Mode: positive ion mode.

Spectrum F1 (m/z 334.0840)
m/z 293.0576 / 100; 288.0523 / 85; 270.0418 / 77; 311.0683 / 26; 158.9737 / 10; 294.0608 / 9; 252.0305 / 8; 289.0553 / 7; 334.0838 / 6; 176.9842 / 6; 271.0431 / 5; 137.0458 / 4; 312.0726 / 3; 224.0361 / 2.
Not annotated. RT = 1.5 min

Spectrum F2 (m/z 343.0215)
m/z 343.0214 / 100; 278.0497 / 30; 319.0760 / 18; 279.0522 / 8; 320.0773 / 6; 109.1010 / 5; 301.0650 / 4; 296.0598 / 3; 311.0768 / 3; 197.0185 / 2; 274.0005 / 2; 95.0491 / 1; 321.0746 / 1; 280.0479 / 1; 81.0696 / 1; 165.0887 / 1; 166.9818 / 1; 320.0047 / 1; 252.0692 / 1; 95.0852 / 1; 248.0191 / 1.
Unknown. RT = 1.5 min

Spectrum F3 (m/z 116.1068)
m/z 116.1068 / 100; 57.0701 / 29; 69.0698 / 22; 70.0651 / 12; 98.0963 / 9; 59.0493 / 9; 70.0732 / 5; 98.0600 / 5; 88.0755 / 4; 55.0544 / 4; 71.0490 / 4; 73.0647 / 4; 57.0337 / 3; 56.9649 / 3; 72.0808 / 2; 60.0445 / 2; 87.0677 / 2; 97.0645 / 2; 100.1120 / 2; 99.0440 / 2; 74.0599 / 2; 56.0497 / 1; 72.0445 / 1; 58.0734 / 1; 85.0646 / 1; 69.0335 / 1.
Ion formula C6H14NO+; adduct and structure open. (p = 1.00). RT = 1.5 min.
Peak formulas, by exact mass: m/z 55.0544 C4H7+ loss of C2H7NO; m/z 56.0497 C3H6N+ loss of C3H8O; m/z 57.0337 C3H5O+ loss of C3H9N; m/z 57.0701 C4H9+ loss of C2H5NO; m/z 59.0493 C3H7O+ loss of C3H7N; m/z 60.0445 C2H6NO+ loss of C4H8; m/z 69.0698 C5H9+ loss of CH5NO; m/z 70.0651 C4H8N+ loss of C2H6O; m/z 71.0490 C4H7O+ loss of C2H7N; m/z 72.0445 C3H6NO+ loss of C3H8; m/z 72.0808 C4H10N+ loss of C2H4O; m/z 73.0647 C4H9O+ loss of C2H5N; m/z 74.0599 C3H8NO+ loss of C3H6; m/z 88.0755 C4H10NO+ loss of C2H4; m/z 98.0963 C6H12N+ loss of H2O; m/z 116.1068 C6H14NO+ precursor

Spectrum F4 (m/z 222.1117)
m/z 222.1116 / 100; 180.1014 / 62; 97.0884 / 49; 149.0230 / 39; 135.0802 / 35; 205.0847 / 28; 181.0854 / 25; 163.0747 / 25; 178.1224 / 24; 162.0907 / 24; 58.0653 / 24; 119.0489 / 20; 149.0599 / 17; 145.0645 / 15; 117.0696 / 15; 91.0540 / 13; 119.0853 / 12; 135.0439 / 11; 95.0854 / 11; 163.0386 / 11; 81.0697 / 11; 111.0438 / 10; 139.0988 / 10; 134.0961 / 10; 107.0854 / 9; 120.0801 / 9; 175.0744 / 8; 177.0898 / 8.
Ion formula C12H16NO3+; adduct and structure open. (p = 1.00). RT = 1.5 min.
Peak formulas, by exact mass: m/z 58.0653 C3H8N+; m/z 81.0697 C6H9+; m/z 91.0540 C7H7+; m/z 95.0854 C7H11+; m/z 107.0854 C8H11+; m/z 111.0438 C6H7O2+; m/z 117.0696 C9H9+; m/z 119.0489 C8H7O+; m/z 119.0853 C9H11+; m/z 120.0801 C8H10N+; m/z 134.0961 C9H12N+ loss of C3H4O3; m/z 135.0439 C8H7O2+ loss of C4H9NO; m/z 135.0802 C9H11O+ loss of C3H5NO2; m/z 145.0645 C10H9O+ loss of C2H7NO2; m/z 149.0230 C8H5O3+ loss of C4H11N; m/z 149.0599 C9H9O2+ loss of C3H7NO; m/z 162.0907 C10H12NO+ loss of C2H4O2; m/z 163.0386 C9H7O3+ loss of C3H9N; m/z 163.0747 C10H11O2+ loss of C2H5NO; m/z 175.0744 C11H11O2+ loss of CH5NO; m/z 177.0898 C11H13O2+ loss of CH3NO; m/z 178.1224 C11H16NO+ loss of CO2; m/z 180.1014 C10H14NO2+ loss of C2H2O; m/z 181.0854 C10H13O3+ loss of C2H3N; m/z 205.0847 C12H13O3+ loss of NH3; m/z 222.1116 C12H16NO3+ precursor

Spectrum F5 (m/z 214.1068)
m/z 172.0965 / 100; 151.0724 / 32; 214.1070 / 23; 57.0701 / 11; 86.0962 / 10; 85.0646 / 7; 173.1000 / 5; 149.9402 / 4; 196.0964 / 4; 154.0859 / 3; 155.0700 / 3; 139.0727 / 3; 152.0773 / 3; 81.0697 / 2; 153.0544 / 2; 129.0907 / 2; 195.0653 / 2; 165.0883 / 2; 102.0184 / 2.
Ion formula C10H16NO4+; adduct and structure open. (p = 1.00). RT = 1.5 min.
Peak formulas, by exact mass: m/z 57.0701 C4H9+; m/z 85.0646 C5H9O+; m/z 86.0962 C5H12N+; m/z 172.0965 C8H14NO3+ loss of C2H2O; m/z 214.1070 C10H16NO4+ precursor

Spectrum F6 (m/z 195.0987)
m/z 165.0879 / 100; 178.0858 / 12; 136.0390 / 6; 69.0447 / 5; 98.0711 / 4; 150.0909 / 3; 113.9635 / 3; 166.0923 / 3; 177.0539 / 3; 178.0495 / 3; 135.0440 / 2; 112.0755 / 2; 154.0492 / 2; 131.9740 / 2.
No confident match or formula. RT = 1.6 min

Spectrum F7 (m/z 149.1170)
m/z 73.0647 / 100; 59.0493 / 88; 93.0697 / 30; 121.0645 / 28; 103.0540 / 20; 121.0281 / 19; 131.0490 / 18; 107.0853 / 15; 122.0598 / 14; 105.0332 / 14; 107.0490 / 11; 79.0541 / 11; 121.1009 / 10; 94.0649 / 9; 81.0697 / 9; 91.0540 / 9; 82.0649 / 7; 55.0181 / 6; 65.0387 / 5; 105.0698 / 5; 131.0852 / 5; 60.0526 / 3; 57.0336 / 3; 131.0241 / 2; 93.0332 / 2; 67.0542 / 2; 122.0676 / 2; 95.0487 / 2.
Likely formula C7H16O3 ([M+H]+, ion C7H17O3+). Class: Organooxygen compounds. (p = 0.93). RT = 1.6 min.
Peak formulas, by exact mass: m/z 55.0181 C3H3O+ loss of C4H14O2; m/z 59.0493 C3H7O+ loss of C4H10O2; m/z 65.0387 C5H5+ loss of C2H12O3; m/z 73.0647 C4H9O+ loss of C3H8O2; m/z 79.0541 C6H7+ loss of CH10O3; m/z 81.0697 C6H9+ loss of CH8O3

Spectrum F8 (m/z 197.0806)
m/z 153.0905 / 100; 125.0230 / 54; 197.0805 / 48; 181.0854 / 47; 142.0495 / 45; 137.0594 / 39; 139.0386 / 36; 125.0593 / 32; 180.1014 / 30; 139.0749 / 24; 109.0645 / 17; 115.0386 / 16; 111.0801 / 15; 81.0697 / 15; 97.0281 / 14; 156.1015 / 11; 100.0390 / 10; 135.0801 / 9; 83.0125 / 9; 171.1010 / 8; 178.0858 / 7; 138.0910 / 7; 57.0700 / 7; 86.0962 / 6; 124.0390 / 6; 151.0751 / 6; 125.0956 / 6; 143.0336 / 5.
Ion formula C10H13O4+; adduct and structure open. (p = 0.99). RT = 1.6 min.
Peak formulas, by exact mass: m/z 57.0700 C4H9+; m/z 81.0697 C6H9+; m/z 83.0125 C4H3O2+; m/z 97.0281 C5H5O2+; m/z 109.0645 C7H9O+ loss of C3H4O3; m/z 111.0801 C7H11O+ loss of C3H2O3; m/z 115.0386 C5H7O3+ loss of C5H6O; m/z 125.0230 C6H5O3+ loss of C4H8O; m/z 125.0593 C7H9O2+ loss of C3H4O2; m/z 125.0956 C8H13O+ loss of C2O3; m/z 135.0801 C9H11O+ loss of CH2O3; m/z 137.0594 C8H9O2+ loss of C2H4O2; m/z 139.0386 C7H7O3+ loss of C3H6O; m/z 139.0749 C8H11O2+ loss of C2H2O2; m/z 143.0336 C6H7O4+ loss of C4H6; m/z 151.0751 C9H11O2+ loss of CH2O2; m/z 153.0905 C9H13O2+ loss of CO2; m/z 197.0805 C10H13O4+ precursor

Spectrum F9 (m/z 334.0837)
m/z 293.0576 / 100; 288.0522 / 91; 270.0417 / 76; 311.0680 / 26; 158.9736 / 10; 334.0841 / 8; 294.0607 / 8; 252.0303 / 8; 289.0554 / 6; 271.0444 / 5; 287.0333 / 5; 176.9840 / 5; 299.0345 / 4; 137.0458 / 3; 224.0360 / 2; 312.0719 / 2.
Not annotated. RT = 1.6 min

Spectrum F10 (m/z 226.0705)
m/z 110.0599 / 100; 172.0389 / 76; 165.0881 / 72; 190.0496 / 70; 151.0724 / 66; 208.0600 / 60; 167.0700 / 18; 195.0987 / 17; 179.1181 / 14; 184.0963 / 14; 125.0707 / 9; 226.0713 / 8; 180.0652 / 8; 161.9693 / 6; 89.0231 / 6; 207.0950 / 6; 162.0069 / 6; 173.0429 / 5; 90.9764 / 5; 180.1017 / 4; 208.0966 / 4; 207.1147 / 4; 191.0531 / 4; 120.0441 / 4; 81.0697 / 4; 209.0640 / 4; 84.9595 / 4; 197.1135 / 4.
Likely formula C10H11NO5 ([M+H]+, ion C10H12NO5+). (p = 0.99). RT = 1.7 min.
Peak formulas, by exact mass: m/z 89.0231 C3H5O3+; m/z 110.0599 C6H8NO+; m/z 120.0441 C7H6NO+; m/z 167.0700 C9H11O3+ loss of CHNO2; m/z 172.0389 C10H6NO2+ loss of 3 H2O; m/z 180.0652 C9H10NO3+ loss of CH2O2; m/z 190.0496 C10H8NO3+ loss of 2 H2O; m/z 208.0600 C10H10NO4+ loss of H2O; m/z 226.0713 C10H12NO5+ precursor
Possible structures for C10H11NO5 [M+H]+ (probability): O=C(O)CC(O)C(=O)Nc1ccccc1O (in silico) (0.07); O=C(CC(O)C(=O)O)Nc1ccccc1O (in silico) (0.03); none of these (0.90)

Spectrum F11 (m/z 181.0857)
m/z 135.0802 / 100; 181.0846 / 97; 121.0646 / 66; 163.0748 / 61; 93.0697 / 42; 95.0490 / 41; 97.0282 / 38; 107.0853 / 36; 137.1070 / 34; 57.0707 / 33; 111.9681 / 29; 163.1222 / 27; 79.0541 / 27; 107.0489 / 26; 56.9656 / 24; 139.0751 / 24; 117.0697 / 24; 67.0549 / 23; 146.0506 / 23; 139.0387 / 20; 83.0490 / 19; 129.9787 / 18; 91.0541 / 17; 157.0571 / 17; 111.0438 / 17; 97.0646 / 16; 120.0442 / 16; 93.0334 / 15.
Ion formula C10H13O3+; adduct and structure open. (p = 1.00). RT = 1.8 min.
Peak formulas, by exact mass: m/z 57.0707 C4H9+; m/z 67.0549 C5H7+; m/z 79.0541 C6H7+; m/z 83.0490 C5H7O+ loss of C5H6O2; m/z 91.0541 C7H7+ loss of C3H6O3; m/z 93.0334 C6H5O+ loss of C4H8O2; m/z 93.0697 C7H9+ loss of C3H4O3; m/z 95.0490 C6H7O+ loss of C4H6O2; m/z 97.0282 C5H5O2+ loss of C5H8O; m/z 97.0646 C6H9O+ loss of C4H4O2; m/z 107.0489 C7H7O+ loss of C3H6O2; m/z 107.0853 C8H11+ loss of C2H2O3; m/z 111.0438 C6H7O2+ loss of C4H6O; m/z 117.0697 C9H9+ loss of CH2O2 + H2O; m/z 121.0646 C8H9O+ loss of C2H4O2; m/z 135.0802 C9H11O+ loss of CH2O2; m/z 139.0387 C7H7O3+ loss of C3H6; m/z 139.0751 C8H11O2+ loss of C2H2O; m/z 163.0748 C10H11O2+ loss of H2O; m/z 181.0846 C10H13O3+ precursor

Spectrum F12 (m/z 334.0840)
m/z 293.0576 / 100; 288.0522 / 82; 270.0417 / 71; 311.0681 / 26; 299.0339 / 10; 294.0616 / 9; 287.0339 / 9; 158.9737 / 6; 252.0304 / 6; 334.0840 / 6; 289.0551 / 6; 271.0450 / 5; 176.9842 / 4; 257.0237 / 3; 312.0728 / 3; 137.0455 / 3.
Unknown. RT = 1.8 min

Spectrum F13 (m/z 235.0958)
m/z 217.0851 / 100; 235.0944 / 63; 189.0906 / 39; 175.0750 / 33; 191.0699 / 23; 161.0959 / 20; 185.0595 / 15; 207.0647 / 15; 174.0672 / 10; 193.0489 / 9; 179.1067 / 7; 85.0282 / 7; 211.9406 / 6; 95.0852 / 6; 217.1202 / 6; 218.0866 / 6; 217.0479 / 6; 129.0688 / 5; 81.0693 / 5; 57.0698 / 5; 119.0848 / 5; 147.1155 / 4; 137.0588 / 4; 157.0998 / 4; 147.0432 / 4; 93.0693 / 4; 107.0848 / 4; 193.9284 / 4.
No confident match or formula. RT = 1.8 min

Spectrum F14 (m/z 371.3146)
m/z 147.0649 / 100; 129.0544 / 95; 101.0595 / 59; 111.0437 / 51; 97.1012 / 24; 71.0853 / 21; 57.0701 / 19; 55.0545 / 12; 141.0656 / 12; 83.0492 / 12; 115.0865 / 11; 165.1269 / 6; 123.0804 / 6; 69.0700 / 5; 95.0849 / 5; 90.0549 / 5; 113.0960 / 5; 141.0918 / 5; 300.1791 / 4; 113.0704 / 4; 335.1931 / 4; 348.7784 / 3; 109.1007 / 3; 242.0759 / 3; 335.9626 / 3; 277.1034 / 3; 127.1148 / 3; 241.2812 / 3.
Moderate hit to Di(2-ethylhexyl) adipate, CCCCC(CC)COC(=O)CCCCC(=O)OCC(CC)CCCC; C22H42O4 as [M+H]+. The formula is firmer than the structure. Belongs to Lipids and lipid-like molecules / Fatty Acyls. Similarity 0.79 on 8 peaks. RT = 1.9 min.
Peak formulas, by exact mass: m/z 55.0545 C4H7+; m/z 57.0701 C4H9+; m/z 71.0853 C5H11+; m/z 83.0492 C5H7O+; m/z 101.0595 C5H9O2+; m/z 111.0437 C6H7O2+; m/z 129.0544 C6H9O3+; m/z 147.0649 C6H11O4+

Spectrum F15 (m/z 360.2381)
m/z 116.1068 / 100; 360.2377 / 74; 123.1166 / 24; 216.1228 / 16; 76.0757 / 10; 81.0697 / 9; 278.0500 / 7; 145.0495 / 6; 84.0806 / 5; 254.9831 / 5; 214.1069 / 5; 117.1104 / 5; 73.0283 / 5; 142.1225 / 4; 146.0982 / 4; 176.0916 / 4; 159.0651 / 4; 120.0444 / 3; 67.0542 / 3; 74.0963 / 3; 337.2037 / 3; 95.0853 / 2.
Likely formula C18H33NO6 ([M+H]+, ion C18H34NO6+). (p = 0.93). RT = 1.9 min.
Peak formulas, by exact mass: m/z 73.0283 C3H5O2+; m/z 76.0757 C3H10NO+; m/z 81.0697 C6H9+; m/z 84.0806 C5H10N+; m/z 116.1068 C6H14NO+; m/z 123.1166 C9H15+; m/z 142.1225 C8H16NO+; m/z 145.0495 C6H9O4+; m/z 214.1069 C10H16NO4+; m/z 216.1228 C10H18NO4+; m/z 360.2377 C18H34NO6+ precursor

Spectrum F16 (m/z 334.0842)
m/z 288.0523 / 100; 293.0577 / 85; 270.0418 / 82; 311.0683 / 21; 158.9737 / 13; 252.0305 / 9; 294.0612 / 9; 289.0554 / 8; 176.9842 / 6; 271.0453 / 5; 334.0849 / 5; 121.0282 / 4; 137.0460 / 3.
Unassigned. RT = 2.0 min

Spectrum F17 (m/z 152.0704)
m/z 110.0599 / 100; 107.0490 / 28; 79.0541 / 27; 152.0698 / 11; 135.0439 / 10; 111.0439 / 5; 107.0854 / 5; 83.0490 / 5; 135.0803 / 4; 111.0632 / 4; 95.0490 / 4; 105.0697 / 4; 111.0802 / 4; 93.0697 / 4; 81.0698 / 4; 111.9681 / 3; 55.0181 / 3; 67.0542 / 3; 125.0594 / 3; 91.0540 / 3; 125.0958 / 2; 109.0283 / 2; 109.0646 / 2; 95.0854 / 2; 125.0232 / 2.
Ion formula C8H10NO2+; adduct and structure open. (p = 1.00). RT = 2.0 min.
Peak formulas, by exact mass: m/z 79.0541 C6H7+ loss of C2H3NO2; m/z 83.0490 C5H7O+ loss of C3H3NO; m/z 107.0490 C7H7O+ loss of CH3NO; m/z 110.0599 C6H8NO+ loss of C2H2O; m/z 111.0439 C6H7O2+ loss of C2H3N; m/z 135.0439 C8H7O2+ loss of NH3; m/z 152.0698 C8H10NO2+ precursor

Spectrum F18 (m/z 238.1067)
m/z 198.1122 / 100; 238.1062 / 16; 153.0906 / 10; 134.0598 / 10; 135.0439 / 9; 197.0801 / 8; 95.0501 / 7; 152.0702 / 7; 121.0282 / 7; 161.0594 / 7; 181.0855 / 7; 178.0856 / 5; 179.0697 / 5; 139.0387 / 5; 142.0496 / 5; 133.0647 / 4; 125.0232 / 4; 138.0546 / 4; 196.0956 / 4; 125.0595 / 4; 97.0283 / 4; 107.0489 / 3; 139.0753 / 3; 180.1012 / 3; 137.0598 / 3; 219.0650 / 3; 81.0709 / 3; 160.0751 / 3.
Ion formula C12H16NO4+; adduct and structure open. (p = 0.98). RT = 2.1 min.
Peak formulas, by exact mass: m/z 121.0282 C7H5O2+; m/z 125.0232 C6H5O3+; m/z 133.0647 C9H9O+; m/z 134.0598 C8H8NO+; m/z 135.0439 C8H7O2+; m/z 139.0387 C7H7O3+ loss of C5H9NO; m/z 142.0496 C6H8NO3+ loss of C6H8O; m/z 152.0702 C8H10NO2+ loss of C4H6O2; m/z 153.0906 C9H13O2+ loss of C3H3NO2; m/z 161.0594 C10H9O2+ loss of C2H7NO2; m/z 178.0856 C10H12NO2+ loss of C2H4O2; m/z 179.0697 C10H11O3+ loss of C2H5NO; m/z 181.0855 C10H13O3+ loss of C2H3NO; m/z 197.0801 C10H13O4+ loss of C2H3N; m/z 238.1062 C12H16NO4+ precursor

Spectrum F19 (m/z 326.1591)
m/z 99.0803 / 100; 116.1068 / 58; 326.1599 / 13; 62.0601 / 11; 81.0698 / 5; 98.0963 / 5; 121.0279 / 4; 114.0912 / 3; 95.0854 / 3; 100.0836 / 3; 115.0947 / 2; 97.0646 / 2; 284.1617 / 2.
Best ion formula, uncertain: C16H24NO6+. (p = 0.80). RT = 2.1 min.
Peak formulas, by exact mass: m/z 62.0601 C2H8NO+; m/z 81.0698 C6H9+; m/z 98.0963 C6H12N+; m/z 99.0803 C6H11O+; m/z 116.1068 C6H14NO+; m/z 326.1599 C16H24NO6+ precursor

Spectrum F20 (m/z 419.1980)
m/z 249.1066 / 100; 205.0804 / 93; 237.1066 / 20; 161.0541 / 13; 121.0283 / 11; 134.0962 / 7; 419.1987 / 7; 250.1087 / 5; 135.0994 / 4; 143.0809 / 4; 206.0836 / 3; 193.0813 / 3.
No confident match or formula. RT = 2.1 min

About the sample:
Sample origin: Alternaria
MS platform: Q Exactive
Run details: time: 3 weeks; method: C18 reverse phase, positive ESI, Q Exactive; extract: ethyl acetate; material: fungal culture extract
Data set: Chemical and Genetic Fungal Diversity
Repository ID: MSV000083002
